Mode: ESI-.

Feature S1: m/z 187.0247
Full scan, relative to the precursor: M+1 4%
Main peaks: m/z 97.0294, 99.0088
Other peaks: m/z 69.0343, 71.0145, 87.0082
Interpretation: Likely formula C7H8O6 ([M-H]-, ion C7H7O6-). Estimated probability 0.98. RT = 81 s Collision energy 30.
Fragment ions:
- m/z 99.0088 C4H3O3- (loss of C3H4O3)
- m/z 97.0294 C5H5O2- (loss of C2H2O4)
- m/z 87.0082 C3H3O3- (loss of C4H4O3)
- m/z 71.0145 C3H3O2- (loss of C4H4O4)
- m/z 69.0343 C4H5O- (loss of C3H2O5)
Structure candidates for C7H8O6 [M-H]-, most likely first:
- 2,4-dioxoheptanedioic acid, O=C(O)CCC(=O)CC(=O)C(=O)O (in silico), p=12%
- 2,4-dihydroxy-6-methylidene-5-oxooxane-2-carboxylic acid, C=C1OC(O)(C(=O)O)CC(O)C1=O, p=4%
- not listed, p=84%

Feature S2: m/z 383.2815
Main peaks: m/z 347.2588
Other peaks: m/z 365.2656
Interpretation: Likely formula C22H40O5 ([M-H]-, ion C22H39O5-). Class: Fatty Acyls. Estimated probability 0.92. RT = 81 s Collision energy 30.
Fragment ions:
- m/z 347.2588 C22H35O3- (loss of 2 H2O)
Structure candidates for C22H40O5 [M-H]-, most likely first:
- CCCCC(C)(O)CC=CC1C(O)CC(=O)C1CCCCCCC(O)CO, p=7%
- CCCCC(C)CC(O)CCC1C(O)CC(=O)C1CCCCCCC(=O)O (in silico), p=4%
- not listed, p=89%

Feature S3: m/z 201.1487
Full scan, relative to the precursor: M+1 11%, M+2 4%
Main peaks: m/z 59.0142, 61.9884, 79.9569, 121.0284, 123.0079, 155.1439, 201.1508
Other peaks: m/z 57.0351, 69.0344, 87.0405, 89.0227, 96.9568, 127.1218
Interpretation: Ion formula C11H21O3-; adduct and structure open. Estimated probability 0.99. RT = 82 s Collision energy 30.
Fragment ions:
- m/z 201.1508 precursor
- m/z 155.1439 C10H19O- (loss of CH2O2)
- m/z 69.0344 C4H5O- (loss of C7H16O2)
- m/z 59.0142 C2H3O2- (loss of C9H18O)
- m/z 57.0351 C3H5O- (loss of C8H16O2)

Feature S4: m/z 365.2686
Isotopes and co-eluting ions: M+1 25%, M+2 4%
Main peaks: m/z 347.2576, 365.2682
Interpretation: Likely formula C22H38O4 ([M-H]-, ion C22H37O4-). Class: Fatty Acyls. Estimated probability 0.99. RT = 90 s Collision energy 30.
Fragment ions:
- m/z 365.2682 precursor
- m/z 347.2576 C22H35O3- (loss of H2O)

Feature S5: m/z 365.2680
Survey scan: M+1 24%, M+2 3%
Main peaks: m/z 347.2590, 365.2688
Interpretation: Likely formula C22H38O4 ([M-H]-, ion C22H37O4-). Class: Fatty Acyls. Estimated probability 0.99. RT = 94 s Collision energy 30.
Fragment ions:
- m/z 365.2688 precursor
- m/z 347.2590 C22H35O3- (loss of H2O)

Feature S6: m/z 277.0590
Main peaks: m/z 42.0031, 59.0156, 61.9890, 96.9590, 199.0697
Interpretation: Ion formula C10H14ClN2O5-; adduct and structure open. Another ion of the same compound would help confirm this. Estimated probability 0.94. RT = 97 s Collision energy 30.

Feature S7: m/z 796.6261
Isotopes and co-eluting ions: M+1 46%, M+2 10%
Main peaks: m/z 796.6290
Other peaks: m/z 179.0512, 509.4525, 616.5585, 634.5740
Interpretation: Likely formula C46H87NO9 ([M-H]-, ion C46H86NO9-). Class: Sphingolipids. Estimated probability 0.98. RT = 97 s Collision energy 30.
Fragment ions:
- m/z 796.6290 precursor
- m/z 634.5740 C40H76NO4- (loss of C6H10O5)
- m/z 616.5585 C44H72O-•
- m/z 179.0512 C13H7O-

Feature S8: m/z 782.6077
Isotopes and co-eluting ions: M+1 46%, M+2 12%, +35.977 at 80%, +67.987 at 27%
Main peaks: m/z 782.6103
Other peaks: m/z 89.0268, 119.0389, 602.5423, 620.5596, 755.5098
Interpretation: Lipid HexCer 39:2;O3 (C45H85NO9, [M-H]-); chains and positions are not fixed. Estimated probability 0.97. RT = 98 s Collision energy 30.
Fragment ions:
- m/z 782.6103 precursor
- m/z 620.5596 C39H74NO4- (loss of C6H10O5)
- m/z 602.5423 C43H70O-•

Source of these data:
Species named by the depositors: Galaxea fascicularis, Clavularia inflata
Mass spectrometer: ABI Sciex 6600 TripleTOF
Sample metadata: method: HILIC, negative mode; treatment: control (27 °C); material: whole coral holobiont; time: 72 h; chromatography: HILIC; ACQUITY UPLC BEH Amide (100 x 2.1mm,1.7um)
Data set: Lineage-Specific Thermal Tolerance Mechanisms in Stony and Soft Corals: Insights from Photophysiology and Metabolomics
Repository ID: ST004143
